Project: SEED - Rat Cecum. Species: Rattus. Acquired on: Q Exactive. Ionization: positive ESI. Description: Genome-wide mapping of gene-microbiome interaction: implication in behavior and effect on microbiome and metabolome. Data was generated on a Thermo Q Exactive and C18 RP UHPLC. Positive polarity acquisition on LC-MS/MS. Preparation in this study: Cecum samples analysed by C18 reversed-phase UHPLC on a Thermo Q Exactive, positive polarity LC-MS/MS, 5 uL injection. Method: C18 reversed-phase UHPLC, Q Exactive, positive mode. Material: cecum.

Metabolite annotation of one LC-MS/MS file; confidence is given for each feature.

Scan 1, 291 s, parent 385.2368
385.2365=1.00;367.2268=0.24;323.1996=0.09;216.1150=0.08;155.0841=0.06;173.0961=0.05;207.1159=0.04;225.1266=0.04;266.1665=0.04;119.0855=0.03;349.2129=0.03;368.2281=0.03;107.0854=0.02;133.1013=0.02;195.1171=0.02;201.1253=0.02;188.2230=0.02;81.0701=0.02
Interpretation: Composition C24H33O4+; not identified further.
Peak formulas, by exact mass: 385.2365 C24H33O4+ precursor; 367.2268 C24H31O3+ (H2O lost); 323.1996 C22H27O2+ (C2H6O2 lost); 266.1665 C19H22O+•; 225.1266 C16H17O+ (C8H16O3 lost); 216.1150 C14H16O2+•; 207.1159 C16H15+ (C8H18O4 lost); 195.1171 C15H15+ (C9H18O4 lost); 173.0961 C12H13O+; 133.1013 C10H13+; 119.0855 C9H11+; 107.0854 C8H11+; 81.0701 C6H9+

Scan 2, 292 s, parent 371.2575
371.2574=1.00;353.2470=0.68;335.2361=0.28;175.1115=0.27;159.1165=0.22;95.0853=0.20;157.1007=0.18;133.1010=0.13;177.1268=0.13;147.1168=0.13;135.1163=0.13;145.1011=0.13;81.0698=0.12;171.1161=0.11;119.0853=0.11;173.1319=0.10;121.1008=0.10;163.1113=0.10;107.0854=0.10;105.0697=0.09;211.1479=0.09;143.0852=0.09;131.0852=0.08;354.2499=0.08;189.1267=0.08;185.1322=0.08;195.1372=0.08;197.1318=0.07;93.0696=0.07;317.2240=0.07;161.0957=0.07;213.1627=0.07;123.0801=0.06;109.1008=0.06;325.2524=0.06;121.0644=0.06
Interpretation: Composition C24H35O3+; not identified further.
Peak formulas, by exact mass: 371.2574 C24H35O3+ precursor; 353.2470 C24H33O2+ (H2O lost); 335.2361 C24H31O+ (2 H2O lost); 325.2524 C23H33O+ (CH2O2 lost); 213.1627 C16H21+ (C8H14O3 lost); 211.1479 C16H19+ (C8H16O3 lost); 197.1318 C15H17+ (C9H18O3 lost); 195.1372 C12H19O2+ (C12H16O lost); 189.1267 C13H17O+ (C11H18O2 lost); 185.1322 C14H17+ (C10H18O3 lost); 177.1268 C12H17O+ (C12H18O2 lost); 175.1115 C12H15O+ (C12H20O2 lost); 173.1319 C13H17+ (C11H18O3 lost); 171.1161 C13H15+; 163.1113 C11H15O+; 161.0957 C11H13O+; 159.1165 C12H15+; 157.1007 C12H13+; 147.1168 C11H15+; 145.1011 C11H13+; 143.0852 C11H11+; 135.1163 C10H15+; 133.1010 C10H13+; 131.0852 C10H11+; 123.0801 C8H11O+; 121.1008 C9H13+; 121.0644 C8H9O+; 119.0853 C9H11+; 109.1008 C8H13+; 107.0854 C8H11+; 105.0697 C8H9+; 95.0853 C7H11+; 93.0696 C7H9+; 81.0698 C6H9+

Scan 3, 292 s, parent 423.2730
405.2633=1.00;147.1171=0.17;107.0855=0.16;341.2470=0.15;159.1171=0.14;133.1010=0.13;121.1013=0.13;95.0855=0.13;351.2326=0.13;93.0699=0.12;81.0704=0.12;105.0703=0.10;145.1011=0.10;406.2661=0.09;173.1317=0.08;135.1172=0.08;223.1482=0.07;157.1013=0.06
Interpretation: Ion formula probably C24H39O6+.
Peak formulas, by exact mass: 405.2633 C24H37O5+ (H2O lost); 351.2326 C24H31O2+ (H8O4 lost); 341.2470 C23H33O2+ (CH6O4 lost); 223.1482 C17H19+; 173.1317 C13H17+; 159.1171 C12H15+; 157.1013 C12H13+; 147.1171 C11H15+; 145.1011 C11H13+; 135.1172 C10H15+; 133.1010 C10H13+; 121.1013 C9H13+; 107.0855 C8H11+; 105.0703 C8H9+; 95.0855 C7H11+; 93.0699 C7H9+; 81.0704 C6H9+

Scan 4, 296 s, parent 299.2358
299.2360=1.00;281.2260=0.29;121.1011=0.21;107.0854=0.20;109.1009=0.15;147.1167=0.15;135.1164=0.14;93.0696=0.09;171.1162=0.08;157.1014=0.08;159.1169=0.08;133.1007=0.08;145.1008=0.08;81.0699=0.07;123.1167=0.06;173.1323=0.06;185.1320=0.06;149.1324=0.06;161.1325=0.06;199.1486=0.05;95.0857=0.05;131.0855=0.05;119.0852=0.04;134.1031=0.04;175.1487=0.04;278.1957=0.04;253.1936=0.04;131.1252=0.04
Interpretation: Composition C21H31O+; not identified further.
Peak formulas, by exact mass: 299.2360 C21H31O+ precursor; 281.2260 C21H29+ (H2O lost); 199.1486 C15H19+ (C6H12O lost); 185.1320 C14H17+ (C7H14O lost); 175.1487 C13H19+ (C8H12O lost); 173.1323 C13H17+ (C8H14O lost); 171.1162 C13H15+ (C8H16O lost); 161.1325 C12H17+ (C9H14O lost); 159.1169 C12H15+ (C9H16O lost); 157.1014 C12H13+ (C9H18O lost); 149.1324 C11H17+ (C10H14O lost); 147.1167 C11H15+ (C10H16O lost); 145.1008 C11H13+ (C10H18O lost); 135.1164 C10H15+ (C11H16O lost); 133.1007 C10H13+ (C11H18O lost); 131.0855 C10H11+ (C11H20O lost); 123.1167 C9H15+ (C12H16O lost); 121.1011 C9H13+ (C12H18O lost); 119.0852 C9H11+ (C12H20O lost); 109.1009 C8H13+ (C13H18O lost); 107.0854 C8H11+ (C13H20O lost); 95.0857 C7H11+; 93.0696 C7H9+; 81.0699 C6H9+

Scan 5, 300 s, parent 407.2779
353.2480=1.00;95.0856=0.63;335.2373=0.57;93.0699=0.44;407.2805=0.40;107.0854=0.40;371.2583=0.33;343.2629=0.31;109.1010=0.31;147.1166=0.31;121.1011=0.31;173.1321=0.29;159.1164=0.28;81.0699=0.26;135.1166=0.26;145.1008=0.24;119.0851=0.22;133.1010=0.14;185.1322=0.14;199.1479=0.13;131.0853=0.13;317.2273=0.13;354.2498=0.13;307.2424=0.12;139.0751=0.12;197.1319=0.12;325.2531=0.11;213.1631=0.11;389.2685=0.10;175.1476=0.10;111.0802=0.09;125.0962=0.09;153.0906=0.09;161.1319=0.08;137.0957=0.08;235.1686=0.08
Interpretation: Likely formula C24H38O5 ([M+H]+, ion C24H39O5+).
Structure candidates for C24H38O5 [M+H]+, most likely first: CC(CCC(=O)O)C1CCC2C3C(=O)C(O)C4CC(O)CCC4(C)C3CCC12C 0.14; 3alpha,12beta-Dihydroxy-11-oxo-5beta-cholan-24-oic Acid, CC(CCC(=O)O)C1CCC2C3CCC4CC(O)CCC4(C)C3C(=O)C(O)C12C 0.06; 7-Ketodeoxycholic acid, CC(CCC(=O)O)C1CCC2C3C(=O)CC4CC(O)CCC4(C)C3CC(O)C12C 0.04; CC(CCC(=O)O)C1CCC2C3CCC4CC(O)CCC4(C)C3CC(=O)OC12C 0.04; other 0.72
Peak formulas, by exact mass: 407.2805 C24H39O5+ precursor; 389.2685 C24H37O4+ (H2O lost); 371.2583 C24H35O3+ (2 H2O lost); 353.2480 C24H33O2+ (3 H2O lost); 343.2629 C23H35O2+ (CH2O2 + H2O lost); 335.2373 C24H31O+ (H8O4 lost); 325.2531 C23H33O+ (CH6O4 lost); 317.2273 C24H29+ (H10O5 lost); 307.2424 C23H31+ (CH8O5 lost); 235.1686 C15H23O2+ (C9H16O3 lost); 213.1631 C16H21+ (C8H18O5 lost); 199.1479 C15H19+; 197.1319 C15H17+; 185.1322 C14H17+; 175.1476 C13H19+; 173.1321 C13H17+; 161.1319 C12H17+; 159.1164 C12H15+; 153.0906 C9H13O2+; 147.1166 C11H15+; 145.1008 C11H13+; 139.0751 C8H11O2+; 137.0957 C9H13O+; 135.1166 C10H15+; 133.1010 C10H13+; 131.0853 C10H11+; 125.0962 C8H13O+; 121.1011 C9H13+; 119.0851 C9H11+; 111.0802 C7H11O+; 109.1010 C8H13+; 107.0854 C8H11+; 95.0856 C7H11+; 93.0699 C7H9+; 81.0699 C6H9+

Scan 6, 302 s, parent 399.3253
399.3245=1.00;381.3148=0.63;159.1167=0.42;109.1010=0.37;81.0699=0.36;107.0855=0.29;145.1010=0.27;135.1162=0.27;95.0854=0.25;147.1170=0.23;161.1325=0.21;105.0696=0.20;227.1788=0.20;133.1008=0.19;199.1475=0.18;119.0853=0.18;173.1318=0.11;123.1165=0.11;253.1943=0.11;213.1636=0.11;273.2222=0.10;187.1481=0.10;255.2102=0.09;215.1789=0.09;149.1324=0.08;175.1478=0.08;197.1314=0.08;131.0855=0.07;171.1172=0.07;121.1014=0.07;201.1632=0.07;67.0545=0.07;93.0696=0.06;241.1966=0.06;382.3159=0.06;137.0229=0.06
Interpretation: Composition C27H43O2+; not identified further. Likely class: Steroids and steroid derivatives.
Peak formulas, by exact mass: 399.3245 C27H43O2+ precursor; 381.3148 C27H41O+ (H2O lost); 255.2102 C19H27+ (C8H16O2 lost); 253.1943 C19H25+ (C8H18O2 lost); 227.1788 C17H23+ (C10H20O2 lost); 215.1789 C16H23+ (C11H20O2 lost); 213.1636 C16H21+ (C11H22O2 lost); 201.1632 C15H21+ (C12H22O2 lost); 199.1475 C15H19+; 197.1314 C15H17+; 187.1481 C14H19+; 175.1478 C13H19+; 173.1318 C13H17+; 171.1172 C13H15+; 161.1325 C12H17+; 159.1167 C12H15+; 149.1324 C11H17+; 147.1170 C11H15+; 145.1010 C11H13+; 135.1162 C10H15+; 133.1008 C10H13+; 131.0855 C10H11+; 123.1165 C9H15+; 121.1014 C9H13+; 119.0853 C9H11+; 109.1010 C8H13+; 107.0855 C8H11+; 105.0696 C8H9+; 95.0854 C7H11+; 93.0696 C7H9+; 81.0699 C6H9+; 67.0545 C5H7+

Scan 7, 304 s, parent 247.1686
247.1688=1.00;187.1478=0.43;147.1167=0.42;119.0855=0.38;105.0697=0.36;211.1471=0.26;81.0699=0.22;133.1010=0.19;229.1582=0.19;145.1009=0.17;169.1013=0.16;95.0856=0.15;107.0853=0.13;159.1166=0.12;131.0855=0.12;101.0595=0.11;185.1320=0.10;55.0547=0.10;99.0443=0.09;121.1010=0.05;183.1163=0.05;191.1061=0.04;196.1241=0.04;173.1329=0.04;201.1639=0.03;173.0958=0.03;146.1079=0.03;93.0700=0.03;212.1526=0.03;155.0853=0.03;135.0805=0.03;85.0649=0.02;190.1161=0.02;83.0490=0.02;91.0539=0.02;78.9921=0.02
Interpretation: Composition C16H23O2+; not identified further.
Peak formulas, by exact mass: 247.1688 C16H23O2+ precursor; 229.1582 C16H21O+ (H2O lost); 211.1471 C16H19+ (2 H2O lost); 201.1639 C15H21+ (CH2O2 lost); 191.1061 C12H15O2+ (C4H8 lost); 187.1478 C14H19+ (C2H4O2 lost); 185.1320 C14H17+ (C2H6O2 lost); 183.1163 C14H15+ (C2H8O2 lost); 173.1329 C13H17+ (C3H6O2 lost); 173.0958 C12H13O+ (C4H10O lost); 169.1013 C13H13+ (C3H10O2 lost); 159.1166 C12H15+ (C4H8O2 lost); 147.1167 C11H15+ (C5H8O2 lost); 145.1009 C11H13+ (C5H10O2 lost); 135.0805 C9H11O+ (C7H12O lost); 133.1010 C10H13+ (C6H10O2 lost); 131.0855 C10H11+ (C6H12O2 lost); 121.1010 C9H13+ (C7H10O2 lost); 119.0855 C9H11+ (C7H12O2 lost); 107.0853 C8H11+ (C8H12O2 lost); 105.0697 C8H9+ (C8H14O2 lost); 101.0595 C5H9O2+ (C11H14 lost); 99.0443 C5H7O2+ (C11H16 lost); 95.0856 C7H11+ (C9H12O2 lost); 93.0700 C7H9+ (C9H14O2 lost); 91.0539 C7H7+ (C9H16O2 lost); 85.0649 C5H9O+ (C11H14O lost); 83.0490 C5H7O+ (C11H16O lost); 81.0699 C6H9+ (C10H14O2 lost); 55.0547 C4H7+ (C12H16O2 lost)

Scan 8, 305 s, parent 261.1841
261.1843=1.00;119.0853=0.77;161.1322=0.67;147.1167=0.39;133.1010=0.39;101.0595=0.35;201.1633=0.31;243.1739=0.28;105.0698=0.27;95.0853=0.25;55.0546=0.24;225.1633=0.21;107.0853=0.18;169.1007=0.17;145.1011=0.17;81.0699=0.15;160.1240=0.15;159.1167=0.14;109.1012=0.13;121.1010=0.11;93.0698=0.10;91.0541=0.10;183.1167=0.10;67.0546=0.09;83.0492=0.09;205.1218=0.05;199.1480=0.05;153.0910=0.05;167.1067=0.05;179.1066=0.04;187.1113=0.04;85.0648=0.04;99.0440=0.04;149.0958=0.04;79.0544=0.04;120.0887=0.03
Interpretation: Composition C17H25O2+; not identified further.
Peak formulas, by exact mass: 261.1843 C17H25O2+ precursor; 243.1739 C17H23O+ (H2O lost); 225.1633 C17H21+ (2 H2O lost); 205.1218 C13H17O2+ (C4H8 lost); 201.1633 C15H21+ (C2H4O2 lost); 199.1480 C15H19+ (C2H6O2 lost); 187.1113 C13H15O+ (C4H10O lost); 183.1167 C14H15+ (C3H10O2 lost); 179.1066 C11H15O2+ (C6H10 lost); 167.1067 C10H15O2+ (C7H10 lost); 161.1322 C12H17+ (C5H8O2 lost); 160.1240 C12H16+•; 159.1167 C12H15+ (C5H10O2 lost); 153.0910 C9H13O2+ (C8H12 lost); 149.0958 C10H13O+ (C7H12O lost); 147.1167 C11H15+ (C6H10O2 lost); 145.1011 C11H13+ (C6H12O2 lost); 133.1010 C10H13+ (C7H12O2 lost); 121.1010 C9H13+ (C8H12O2 lost); 119.0853 C9H11+ (C8H14O2 lost); 109.1012 C8H13+ (C9H12O2 lost); 107.0853 C8H11+ (C9H14O2 lost); 105.0698 C8H9+ (C9H16O2 lost); 101.0595 C5H9O2+ (C12H16 lost); 99.0440 C5H7O2+ (C12H18 lost); 95.0853 C7H11+ (C10H14O2 lost); 93.0698 C7H9+ (C10H16O2 lost); 91.0541 C7H7+ (C10H18O2 lost); 85.0648 C5H9O+ (C12H16O lost); 83.0492 C5H7O+ (C12H18O lost); 81.0699 C6H9+ (C11H16O2 lost); 79.0544 C6H7+ (C11H18O2 lost); 67.0546 C5H7+ (C12H18O2 lost); 55.0546 C4H7+

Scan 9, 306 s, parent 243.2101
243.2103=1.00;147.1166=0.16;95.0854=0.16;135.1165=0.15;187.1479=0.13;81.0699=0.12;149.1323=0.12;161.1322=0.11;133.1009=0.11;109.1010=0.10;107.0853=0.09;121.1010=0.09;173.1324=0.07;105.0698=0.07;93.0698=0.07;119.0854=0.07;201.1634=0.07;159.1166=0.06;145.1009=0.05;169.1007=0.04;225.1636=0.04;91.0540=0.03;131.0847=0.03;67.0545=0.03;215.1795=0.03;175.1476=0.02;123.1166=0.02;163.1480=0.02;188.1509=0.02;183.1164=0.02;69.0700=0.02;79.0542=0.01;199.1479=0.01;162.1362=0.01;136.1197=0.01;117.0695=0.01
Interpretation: Composition C18H27+; not identified further.
Peak formulas, by exact mass: 243.2103 C18H27+ precursor; 215.1795 C16H23+ (C2H4 lost); 201.1634 C15H21+ (C3H6 lost); 199.1479 C15H19+ (C3H8 lost); 187.1479 C14H19+ (C4H8 lost); 175.1476 C13H19+ (C5H8 lost); 173.1324 C13H17+ (C5H10 lost); 163.1480 C12H19+ (C6H8 lost); 161.1322 C12H17+ (C6H10 lost); 159.1166 C12H15+ (C6H12 lost); 149.1323 C11H17+ (C7H10 lost); 147.1166 C11H15+ (C7H12 lost); 145.1009 C11H13+ (C7H14 lost); 135.1165 C10H15+ (C8H12 lost); 133.1009 C10H13+ (C8H14 lost); 131.0847 C10H11+ (C8H16 lost); 123.1166 C9H15+ (C9H12 lost); 121.1010 C9H13+ (C9H14 lost); 119.0854 C9H11+ (C9H16 lost); 117.0695 C9H9+ (C9H18 lost); 109.1010 C8H13+ (C10H14 lost); 107.0853 C8H11+ (C10H16 lost); 105.0698 C8H9+ (C10H18 lost); 95.0854 C7H11+ (C11H16 lost); 93.0698 C7H9+ (C11H18 lost); 91.0540 C7H7+ (C11H20 lost); 81.0699 C6H9+ (C12H18 lost); 79.0542 C6H7+ (C12H20 lost); 69.0700 C5H9+ (C13H18 lost); 67.0545 C5H7+ (C13H20 lost)

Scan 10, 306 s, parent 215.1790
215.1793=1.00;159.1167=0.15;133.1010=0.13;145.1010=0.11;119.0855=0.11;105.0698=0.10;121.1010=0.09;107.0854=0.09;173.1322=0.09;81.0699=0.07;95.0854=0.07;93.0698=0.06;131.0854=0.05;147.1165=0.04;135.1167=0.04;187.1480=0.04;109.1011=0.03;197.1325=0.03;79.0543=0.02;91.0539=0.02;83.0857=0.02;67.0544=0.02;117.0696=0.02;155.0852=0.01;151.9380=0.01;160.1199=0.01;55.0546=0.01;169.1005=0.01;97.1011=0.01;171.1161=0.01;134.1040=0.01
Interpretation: Composition C16H23+; not identified further.
Peak formulas, by exact mass: 215.1793 C16H23+ precursor; 187.1480 C14H19+ (C2H4 lost); 173.1322 C13H17+ (C3H6 lost); 159.1167 C12H15+ (C4H8 lost); 147.1165 C11H15+ (C5H8 lost); 145.1010 C11H13+ (C5H10 lost); 135.1167 C10H15+ (C6H8 lost); 133.1010 C10H13+ (C6H10 lost); 131.0854 C10H11+ (C6H12 lost); 121.1010 C9H13+ (C7H10 lost); 119.0855 C9H11+ (C7H12 lost); 117.0696 C9H9+ (C7H14 lost); 109.1011 C8H13+ (C8H10 lost); 107.0854 C8H11+ (C8H12 lost); 105.0698 C8H9+ (C8H14 lost); 97.1011 C7H13+ (C9H10 lost); 95.0854 C7H11+ (C9H12 lost); 93.0698 C7H9+ (C9H14 lost); 91.0539 C7H7+ (C9H16 lost); 83.0857 C6H11+ (C10H12 lost); 81.0699 C6H9+ (C10H14 lost); 79.0543 C6H7+ (C10H16 lost); 67.0544 C5H7+ (C11H16 lost); 55.0546 C4H7+ (C12H16 lost)

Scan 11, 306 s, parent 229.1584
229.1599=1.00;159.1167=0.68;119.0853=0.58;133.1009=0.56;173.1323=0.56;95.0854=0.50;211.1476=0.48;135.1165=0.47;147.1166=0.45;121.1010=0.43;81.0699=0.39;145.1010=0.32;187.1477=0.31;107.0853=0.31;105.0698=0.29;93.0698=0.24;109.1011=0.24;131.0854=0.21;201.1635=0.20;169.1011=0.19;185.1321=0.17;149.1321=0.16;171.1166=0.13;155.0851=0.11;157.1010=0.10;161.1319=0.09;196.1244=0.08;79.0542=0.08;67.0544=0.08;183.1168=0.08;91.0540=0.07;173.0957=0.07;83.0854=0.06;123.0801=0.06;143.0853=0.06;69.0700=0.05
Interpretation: Composition C16H21O+; not identified further.
Peak formulas, by exact mass: 229.1599 C16H21O+ precursor; 211.1476 C16H19+ (H2O lost); 201.1635 C15H21+ (CO lost); 196.1244 C15H16+•; 187.1477 C14H19+ (C2H2O lost); 185.1321 C14H17+ (C2H4O lost); 183.1168 C14H15+ (C2H6O lost); 173.1323 C13H17+ (C3H4O lost); 173.0957 C12H13O+ (C4H8 lost); 171.1166 C13H15+ (C3H6O lost); 169.1011 C13H13+ (C3H8O lost); 161.1319 C12H17+ (C4H4O lost); 159.1167 C12H15+ (C4H6O lost); 157.1010 C12H13+ (C4H8O lost); 155.0851 C12H11+ (C4H10O lost); 149.1321 C11H17+ (C5H4O lost); 147.1166 C11H15+ (C5H6O lost); 145.1010 C11H13+ (C5H8O lost); 143.0853 C11H11+ (C5H10O lost); 135.1165 C10H15+ (C6H6O lost); 133.1009 C10H13+ (C6H8O lost); 131.0854 C10H11+ (C6H10O lost); 123.0801 C8H11O+ (C8H10 lost); 121.1010 C9H13+ (C7H8O lost); 119.0853 C9H11+ (C7H10O lost); 109.1011 C8H13+ (C8H8O lost); 107.0853 C8H11+ (C8H10O lost); 105.0698 C8H9+ (C8H12O lost); 95.0854 C7H11+ (C9H10O lost); 93.0698 C7H9+ (C9H12O lost); 91.0540 C7H7+ (C9H14O lost); 83.0854 C6H11+ (C10H10O lost); 81.0699 C6H9+ (C10H12O lost); 79.0542 C6H7+ (C10H14O lost); 69.0700 C5H9+ (C11H12O lost); 67.0544 C5H7+ (C11H14O lost)

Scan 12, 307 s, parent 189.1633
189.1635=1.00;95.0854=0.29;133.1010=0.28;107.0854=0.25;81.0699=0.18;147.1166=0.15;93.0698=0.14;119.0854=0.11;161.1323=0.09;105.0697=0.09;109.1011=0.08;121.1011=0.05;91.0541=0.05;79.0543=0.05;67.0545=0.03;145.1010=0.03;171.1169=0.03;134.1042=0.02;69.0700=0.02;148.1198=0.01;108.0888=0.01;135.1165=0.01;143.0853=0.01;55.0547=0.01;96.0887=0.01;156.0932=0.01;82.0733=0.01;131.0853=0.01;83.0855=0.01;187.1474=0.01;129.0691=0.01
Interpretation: Composition C14H21+; not identified further.
Peak formulas, by exact mass: 189.1635 C14H21+ precursor; 161.1323 C12H17+ (C2H4 lost); 147.1166 C11H15+ (C3H6 lost); 145.1010 C11H13+ (C3H8 lost); 133.1010 C10H13+ (C4H8 lost); 121.1011 C9H13+ (C5H8 lost); 119.0854 C9H11+ (C5H10 lost); 109.1011 C8H13+ (C6H8 lost); 107.0854 C8H11+ (C6H10 lost); 105.0697 C8H9+ (C6H12 lost); 95.0854 C7H11+ (C7H10 lost); 93.0698 C7H9+ (C7H12 lost); 91.0541 C7H7+ (C7H14 lost); 81.0699 C6H9+ (C8H12 lost); 79.0543 C6H7+ (C8H14 lost); 69.0700 C5H9+ (C9H12 lost); 67.0545 C5H7+ (C9H14 lost)

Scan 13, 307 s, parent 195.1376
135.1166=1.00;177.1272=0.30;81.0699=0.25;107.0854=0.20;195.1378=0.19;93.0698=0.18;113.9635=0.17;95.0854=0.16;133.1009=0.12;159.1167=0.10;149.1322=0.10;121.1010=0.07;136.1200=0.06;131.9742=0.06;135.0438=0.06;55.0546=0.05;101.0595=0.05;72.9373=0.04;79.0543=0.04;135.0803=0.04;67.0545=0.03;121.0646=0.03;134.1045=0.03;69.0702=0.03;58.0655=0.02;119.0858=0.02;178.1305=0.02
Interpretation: Composition C12H19O2+; not identified further.
Peak formulas, by exact mass: 195.1378 C12H19O2+ precursor; 177.1272 C12H17O+ (H2O lost); 159.1167 C12H15+ (2 H2O lost); 149.1322 C11H17+ (CH2O2 lost); 135.1166 C10H15+ (C2H4O2 lost); 133.1009 C10H13+ (C2H6O2 lost); 121.1010 C9H13+ (C3H6O2 lost); 107.0854 C8H11+ (C4H8O2 lost); 101.0595 C5H9O2+ (C7H10 lost); 95.0854 C7H11+ (C5H8O2 lost); 93.0698 C7H9+ (C5H10O2 lost); 81.0699 C6H9+ (C6H10O2 lost); 55.0546 C4H7+ (C8H12O2 lost)

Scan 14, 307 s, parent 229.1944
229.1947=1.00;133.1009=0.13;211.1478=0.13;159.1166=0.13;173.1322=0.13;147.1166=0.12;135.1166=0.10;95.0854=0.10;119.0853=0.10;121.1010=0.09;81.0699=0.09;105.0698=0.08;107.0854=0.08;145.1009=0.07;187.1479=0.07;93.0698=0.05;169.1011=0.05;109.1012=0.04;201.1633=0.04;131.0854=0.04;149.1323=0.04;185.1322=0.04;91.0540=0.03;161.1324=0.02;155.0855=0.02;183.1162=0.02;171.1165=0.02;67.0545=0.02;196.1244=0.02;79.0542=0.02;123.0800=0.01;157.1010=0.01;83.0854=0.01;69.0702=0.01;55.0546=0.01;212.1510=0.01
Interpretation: Composition C17H25+; not identified further.
Structure candidates for C17H26O [M+H-H2O]+, most likely first: O=C1CCC2C1CCC1C3CCCCC3CCC21 0.05; 2,5-di(cyclohexylidene)cyclopentan-1-ol, OC1C(=C2CCCCC2)CCC1=C1CCCCC1 0.05; 1-(2,6,10-trimethylcyclododeca-2,5,9-trien-1-yl)ethanone, CC(=O)C1CCC(C)=CCCC(C)=CCC=C1C 0.05; other 0.85
Peak formulas, by exact mass: 229.1947 C17H25+ precursor; 201.1633 C15H21+ (C2H4 lost); 187.1479 C14H19+ (C3H6 lost); 185.1322 C14H17+ (C3H8 lost); 173.1322 C13H17+ (C4H8 lost); 171.1165 C13H15+ (C4H10 lost); 161.1324 C12H17+ (C5H8 lost); 159.1166 C12H15+ (C5H10 lost); 157.1010 C12H13+ (C5H12 lost); 149.1323 C11H17+ (C6H8 lost); 147.1166 C11H15+ (C6H10 lost); 145.1009 C11H13+ (C6H12 lost); 135.1166 C10H15+ (C7H10 lost); 133.1009 C10H13+ (C7H12 lost); 131.0854 C10H11+ (C7H14 lost); 121.1010 C9H13+ (C8H12 lost); 119.0853 C9H11+ (C8H14 lost); 109.1012 C8H13+ (C9H12 lost); 107.0854 C8H11+ (C9H14 lost); 105.0698 C8H9+ (C9H16 lost); 95.0854 C7H11+ (C10H14 lost); 93.0698 C7H9+ (C10H16 lost); 91.0540 C7H7+ (C10H18 lost); 83.0854 C6H11+ (C11H14 lost); 81.0699 C6H9+ (C11H16 lost); 79.0542 C6H7+ (C11H18 lost); 69.0702 C5H9+ (C12H16 lost); 67.0545 C5H7+ (C12H18 lost); 55.0546 C4H7+ (C13H18 lost)

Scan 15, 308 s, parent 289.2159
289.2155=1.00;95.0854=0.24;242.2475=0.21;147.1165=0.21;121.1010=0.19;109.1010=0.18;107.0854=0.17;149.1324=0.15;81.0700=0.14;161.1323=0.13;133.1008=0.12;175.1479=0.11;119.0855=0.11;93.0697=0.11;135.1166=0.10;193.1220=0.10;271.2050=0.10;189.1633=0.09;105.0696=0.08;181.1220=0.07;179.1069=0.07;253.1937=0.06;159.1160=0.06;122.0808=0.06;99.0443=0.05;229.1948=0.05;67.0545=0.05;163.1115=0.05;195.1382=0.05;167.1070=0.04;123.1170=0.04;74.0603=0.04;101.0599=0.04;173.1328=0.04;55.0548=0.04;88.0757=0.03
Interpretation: Composition C19H29O2+; not identified further.
Peak formulas, by exact mass: 289.2155 C19H29O2+ precursor; 271.2050 C19H27O+ (H2O lost); 253.1937 C19H25+ (2 H2O lost); 229.1948 C17H25+ (C2H4O2 lost); 195.1382 C12H19O2+ (C7H10 lost); 193.1220 C12H17O2+ (C7H12 lost); 189.1633 C14H21+ (C5H8O2 lost); 181.1220 C11H17O2+ (C8H12 lost); 179.1069 C11H15O2+ (C8H14 lost); 175.1479 C13H19+ (C6H10O2 lost); 173.1328 C13H17+ (C6H12O2 lost); 167.1070 C10H15O2+ (C9H14 lost); 163.1115 C11H15O+ (C8H14O lost); 161.1323 C12H17+ (C7H12O2 lost); 159.1160 C12H15+ (C7H14O2 lost); 149.1324 C11H17+ (C8H12O2 lost); 147.1165 C11H15+ (C8H14O2 lost); 135.1166 C10H15+ (C9H14O2 lost); 133.1008 C10H13+ (C9H16O2 lost); 123.1170 C9H15+ (C10H14O2 lost); 121.1010 C9H13+ (C10H16O2 lost); 119.0855 C9H11+ (C10H18O2 lost); 109.1010 C8H13+ (C11H16O2 lost); 107.0854 C8H11+ (C11H18O2 lost); 105.0696 C8H9+ (C11H20O2 lost); 101.0599 C5H9O2+ (C14H20 lost); 99.0443 C5H7O2+ (C14H22 lost); 95.0854 C7H11+ (C12H18O2 lost); 93.0697 C7H9+ (C12H20O2 lost); 81.0700 C6H9+; 67.0545 C5H7+; 55.0548 C4H7+

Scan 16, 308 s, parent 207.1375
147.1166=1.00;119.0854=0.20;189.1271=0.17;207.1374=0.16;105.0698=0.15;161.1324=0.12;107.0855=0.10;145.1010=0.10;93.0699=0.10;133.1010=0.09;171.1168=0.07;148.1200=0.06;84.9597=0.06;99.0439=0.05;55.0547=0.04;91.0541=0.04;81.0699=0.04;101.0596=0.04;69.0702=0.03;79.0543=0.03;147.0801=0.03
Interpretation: Composition C13H19O2+; not identified further.
Peak formulas, by exact mass: 207.1374 C13H19O2+ precursor; 189.1271 C13H17O+ (H2O lost); 171.1168 C13H15+ (2 H2O lost); 161.1324 C12H17+ (CH2O2 lost); 147.1166 C11H15+ (C2H4O2 lost); 145.1010 C11H13+ (C2H6O2 lost); 133.1010 C10H13+ (C3H6O2 lost); 119.0854 C9H11+ (C4H8O2 lost); 107.0855 C8H11+ (C5H8O2 lost); 105.0698 C8H9+ (C5H10O2 lost); 99.0439 C5H7O2+ (C8H12 lost); 93.0699 C7H9+ (C6H10O2 lost); 91.0541 C7H7+ (C6H12O2 lost); 55.0547 C4H7+ (C9H12O2 lost)

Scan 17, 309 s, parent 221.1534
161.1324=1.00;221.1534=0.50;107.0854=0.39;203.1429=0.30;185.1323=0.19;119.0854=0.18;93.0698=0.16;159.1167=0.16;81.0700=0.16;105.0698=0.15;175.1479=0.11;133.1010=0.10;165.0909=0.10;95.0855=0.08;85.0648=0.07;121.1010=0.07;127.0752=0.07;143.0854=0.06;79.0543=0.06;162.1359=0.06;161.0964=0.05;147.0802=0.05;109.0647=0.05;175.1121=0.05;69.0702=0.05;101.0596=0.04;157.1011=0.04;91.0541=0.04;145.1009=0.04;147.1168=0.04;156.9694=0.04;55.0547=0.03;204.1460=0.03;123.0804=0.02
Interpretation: Likely formula C14H20O2 ([M+H]+, ion C14H21O2+).
Peak formulas, by exact mass: 221.1534 C14H21O2+ precursor; 203.1429 C14H19O+ (H2O lost); 185.1323 C14H17+ (2 H2O lost); 175.1479 C13H19+ (CH2O2 lost); 175.1121 C12H15O+ (C2H6O lost); 165.0909 C10H13O2+ (C4H8 lost); 161.1324 C12H17+ (C2H4O2 lost); 161.0964 C11H13O+ (C3H8O lost); 159.1167 C12H15+ (C2H6O2 lost); 147.0802 C10H11O+ (C4H10O lost); 143.0854 C11H11+ (C3H10O2 lost); 133.1010 C10H13+ (C4H8O2 lost); 127.0752 C7H11O2+ (C7H10 lost); 121.1010 C9H13+ (C5H8O2 lost); 119.0854 C9H11+ (C5H10O2 lost); 109.0647 C7H9O+ (C7H12O lost); 107.0854 C8H11+ (C6H10O2 lost); 105.0698 C8H9+ (C6H12O2 lost); 101.0596 C5H9O2+ (C9H12 lost); 95.0855 C7H11+ (C7H10O2 lost); 93.0698 C7H9+ (C7H12O2 lost); 85.0648 C5H9O+ (C9H12O lost); 81.0700 C6H9+ (C8H12O2 lost); 79.0543 C6H7+ (C8H14O2 lost); 69.0702 C5H9+ (C9H12O2 lost)

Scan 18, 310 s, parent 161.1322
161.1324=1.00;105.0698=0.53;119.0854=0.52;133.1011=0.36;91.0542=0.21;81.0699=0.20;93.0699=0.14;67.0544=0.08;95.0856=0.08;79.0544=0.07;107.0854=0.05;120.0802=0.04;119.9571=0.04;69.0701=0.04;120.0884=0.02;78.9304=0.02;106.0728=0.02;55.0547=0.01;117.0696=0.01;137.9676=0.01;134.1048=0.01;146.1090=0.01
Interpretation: Composition C12H17+; not identified further. Possibly an in-source product of 17.
Peak formulas, by exact mass: 161.1324 C12H17+ precursor; 133.1011 C10H13+ (C2H4 lost); 119.0854 C9H11+ (C3H6 lost); 107.0854 C8H11+ (C4H6 lost); 105.0698 C8H9+ (C4H8 lost); 95.0856 C7H11+ (C5H6 lost); 93.0699 C7H9+ (C5H8 lost); 91.0542 C7H7+ (C5H10 lost); 81.0699 C6H9+ (C6H8 lost); 79.0544 C6H7+ (C6H10 lost); 69.0701 C5H9+ (C7H8 lost); 67.0544 C5H7+ (C7H10 lost)
